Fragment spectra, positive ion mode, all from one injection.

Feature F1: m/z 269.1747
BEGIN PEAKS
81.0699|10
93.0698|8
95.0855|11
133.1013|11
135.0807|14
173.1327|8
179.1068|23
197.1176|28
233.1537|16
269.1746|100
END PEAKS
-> Best formula C15H24O4 as [M+H]+; not identified further. Retention 155 s.

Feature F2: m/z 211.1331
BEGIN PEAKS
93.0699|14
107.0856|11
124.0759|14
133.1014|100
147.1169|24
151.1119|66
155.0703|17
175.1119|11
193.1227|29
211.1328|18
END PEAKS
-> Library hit: Jasmonic acid; C12H18O3; [M+H]+; CCC=CCC1C(=O)CCC1CC(=O)O. Retention 161 s.

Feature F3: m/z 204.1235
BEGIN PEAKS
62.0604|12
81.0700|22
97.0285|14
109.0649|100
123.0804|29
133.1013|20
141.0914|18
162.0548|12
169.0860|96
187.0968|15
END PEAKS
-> Likely formula C9H14O4 ([M+NH4]+, ion C9H18NO4+). Estimated probability 0.91. Retention 139 s.
Ranked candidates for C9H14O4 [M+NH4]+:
3-(2,2-dimethyl-5-oxooxolan-3-yl)propanoic acid, CC1(C)OC(=O)CC1CCC(=O)O 6%
3-hydroxy-5,5-dimethyl-3-(2-oxopropyl)oxolan-2-one, CC(=O)CC1(O)CC(C)(C)OC1=O 4%
none of these 90%

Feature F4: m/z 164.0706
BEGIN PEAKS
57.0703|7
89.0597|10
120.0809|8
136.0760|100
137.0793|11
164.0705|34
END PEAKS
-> Composition C9H10NO2+; not identified further. Estimated probability 0.95. Retention 163 s.

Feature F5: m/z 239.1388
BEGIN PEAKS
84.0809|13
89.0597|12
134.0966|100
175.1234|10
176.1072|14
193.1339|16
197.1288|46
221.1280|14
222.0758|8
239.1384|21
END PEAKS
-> Likely formula C12H18N2O3 ([M+H]+, ion C12H19N2O3+). Estimated probability 0.95. Retention 136 s.
Ranked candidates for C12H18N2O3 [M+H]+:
CC(=O)NC(CCCCn1cccc1)C(=O)O (in silico) 13%
CC(=O)c1cccn1CCCCC(N)C(=O)O (in silico) 6%
none of these 81%

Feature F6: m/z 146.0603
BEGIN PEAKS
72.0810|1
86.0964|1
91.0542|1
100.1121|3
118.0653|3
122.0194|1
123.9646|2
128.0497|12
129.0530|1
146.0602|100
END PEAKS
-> Composition C9H8NO+; not identified further. Estimated probability 0.98. Retention 144 s.

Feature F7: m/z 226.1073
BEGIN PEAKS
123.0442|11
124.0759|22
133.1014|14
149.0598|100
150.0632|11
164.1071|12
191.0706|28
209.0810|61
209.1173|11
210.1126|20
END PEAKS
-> Composition C11H16NO4+; not identified further. Estimated probability 1.00. Retention 146 s.

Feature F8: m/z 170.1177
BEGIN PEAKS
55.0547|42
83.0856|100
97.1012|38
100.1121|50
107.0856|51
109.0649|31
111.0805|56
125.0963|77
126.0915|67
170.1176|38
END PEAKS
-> Composition C9H16NO2+; not identified further. Possibly formed in the source. Estimated probability 1.00. Retention 151 s.

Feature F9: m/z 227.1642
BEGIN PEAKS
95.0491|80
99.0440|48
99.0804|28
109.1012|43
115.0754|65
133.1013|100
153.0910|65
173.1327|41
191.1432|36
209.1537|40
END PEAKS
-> Likely formula C13H22O3 ([M+H]+, ion C13H23O3+). Estimated probability 0.89. Retention 137 s.

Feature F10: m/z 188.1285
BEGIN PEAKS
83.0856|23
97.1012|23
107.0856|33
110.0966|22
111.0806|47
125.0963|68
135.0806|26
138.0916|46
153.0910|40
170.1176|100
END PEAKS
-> Composition C9H18NO3+; not identified further. Estimated probability 0.96. Retention 152 s.

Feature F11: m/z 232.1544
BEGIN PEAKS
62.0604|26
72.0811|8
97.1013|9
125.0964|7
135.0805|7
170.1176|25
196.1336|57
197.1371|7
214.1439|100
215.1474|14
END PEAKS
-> Composition C11H22NO4+; not identified further. Estimated probability 1.00. Retention 151 s.

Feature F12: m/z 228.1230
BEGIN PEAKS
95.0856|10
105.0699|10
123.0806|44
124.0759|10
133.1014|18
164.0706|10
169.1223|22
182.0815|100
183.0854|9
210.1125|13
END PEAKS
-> Composition C11H18NO4+; not identified further. Estimated probability 1.00. Retention 144 s.

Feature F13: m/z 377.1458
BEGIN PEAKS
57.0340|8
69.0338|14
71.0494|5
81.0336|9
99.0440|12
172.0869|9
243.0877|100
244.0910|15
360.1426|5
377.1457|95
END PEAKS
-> [M+H]+ of C17H20N4O6. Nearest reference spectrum Riboflavin, Cc1cc2nc3c(=O)[nH]c(=O)nc-3n(CC(O)C(O)C(O)CO)c2cc1C; the fit is partial, so an isomer is as likely. Class: Organoheterocyclic compounds > Pteridines and derivatives. Retention 147 s.

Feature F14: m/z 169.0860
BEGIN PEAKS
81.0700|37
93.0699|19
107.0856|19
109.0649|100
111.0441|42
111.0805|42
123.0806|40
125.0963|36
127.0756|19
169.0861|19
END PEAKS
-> Likely formula C9H12O3 ([M+H]+, ion C9H13O3+). Estimated probability 0.76. Retention 149 s.
Ranked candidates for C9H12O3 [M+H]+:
3-methyl-2-(3-oxobutyl)-2H-furan-5-one, CC(=O)CCC1OC(=O)C=C1C 13%
3,5-dimethyl-5-(2-oxopropyl)furan-2-one, CC(=O)CC1(C)C=C(C)C(=O)O1 5%
CC(=O)CCC1=C(C)COC1=O (in silico) 4%
none of these 78%

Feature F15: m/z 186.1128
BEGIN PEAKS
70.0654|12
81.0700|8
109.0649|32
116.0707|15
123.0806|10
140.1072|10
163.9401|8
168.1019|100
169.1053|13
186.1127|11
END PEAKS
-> Likely formula C9H15NO3 ([M+H]+, ion C9H16NO3+). Estimated probability 0.77. Retention 141 s.
Ranked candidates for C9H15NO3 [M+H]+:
2-[1-(2-amino-2-oxoethyl)cyclopentyl]acetic acid, NC(=O)CC1(CC(=O)O)CCCC1 10%
none of these 90%

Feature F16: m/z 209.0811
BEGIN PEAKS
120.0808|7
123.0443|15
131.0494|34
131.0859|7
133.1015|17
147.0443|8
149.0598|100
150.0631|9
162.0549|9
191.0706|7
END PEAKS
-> Composition C11H13O4+; not identified further. Estimated probability 1.00. Retention 145 s.

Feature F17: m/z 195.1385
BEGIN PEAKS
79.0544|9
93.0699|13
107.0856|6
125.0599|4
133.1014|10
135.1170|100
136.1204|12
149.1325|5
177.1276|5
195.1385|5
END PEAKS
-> Composition C12H19O2+; not identified further. Estimated probability 1.00. Retention 155 s.

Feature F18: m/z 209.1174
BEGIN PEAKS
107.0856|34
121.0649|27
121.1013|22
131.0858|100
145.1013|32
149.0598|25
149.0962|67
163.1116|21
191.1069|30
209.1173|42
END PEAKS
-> Composition C12H17O3+; not identified further. Estimated probability 1.00. Retention 150 s.

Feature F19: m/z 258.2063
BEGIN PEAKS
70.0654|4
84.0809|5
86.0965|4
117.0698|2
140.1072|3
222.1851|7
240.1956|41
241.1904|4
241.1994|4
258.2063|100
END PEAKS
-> Likely formula C14H27NO3 ([M+H]+, ion C14H28NO3+). Estimated probability 0.80. Retention 152 s.
Ranked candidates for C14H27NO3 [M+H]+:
CC1NC(CCCCCCCC(=O)O)CCC1O 14%
none of these 86%

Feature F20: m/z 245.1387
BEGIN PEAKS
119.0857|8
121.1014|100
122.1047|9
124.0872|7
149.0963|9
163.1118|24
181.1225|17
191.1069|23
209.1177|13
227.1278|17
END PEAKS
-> Likely formula C12H20O5 ([M+H]+, ion C12H21O5+). Estimated probability 0.97. Retention 156 s.

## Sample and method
Sample origin: Homo sapiens
Instrument: Q Exactive
Study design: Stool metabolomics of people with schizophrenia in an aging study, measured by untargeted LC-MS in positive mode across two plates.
Material: stool
Method: positive mode, Q Exactive
Clinical group: schizophrenia
Dataset: Schizophrenia and aging study
Tags: Metabolomics, Stool, LC/MS
MassIVE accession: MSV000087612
